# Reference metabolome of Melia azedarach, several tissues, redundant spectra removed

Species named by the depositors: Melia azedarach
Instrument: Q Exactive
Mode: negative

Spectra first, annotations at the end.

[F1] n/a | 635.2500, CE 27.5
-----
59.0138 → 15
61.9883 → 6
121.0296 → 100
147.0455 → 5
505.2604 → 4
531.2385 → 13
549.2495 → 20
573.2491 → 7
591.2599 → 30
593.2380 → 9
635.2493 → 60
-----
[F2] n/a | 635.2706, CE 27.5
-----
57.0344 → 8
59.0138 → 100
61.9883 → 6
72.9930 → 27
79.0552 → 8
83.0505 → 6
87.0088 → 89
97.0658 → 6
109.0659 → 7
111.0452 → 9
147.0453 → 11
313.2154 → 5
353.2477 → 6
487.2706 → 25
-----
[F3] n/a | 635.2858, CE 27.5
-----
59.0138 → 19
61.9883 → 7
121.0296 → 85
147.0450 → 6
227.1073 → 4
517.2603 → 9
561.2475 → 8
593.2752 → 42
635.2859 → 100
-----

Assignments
F1 (635.2500): Assigned ions: 591.2599 C34H39O9-, 121.0296 C7H5O2-. Ion C35H39O11-, likely [M-H]- of C35H40O11; structure open. (p = 0.97)
F2 (635.2706): Composition C32H43O13-; not identified further.
F3 (635.2858): Ion C36H43O10-, likely [M-H]- of C36H44O10; structure open.
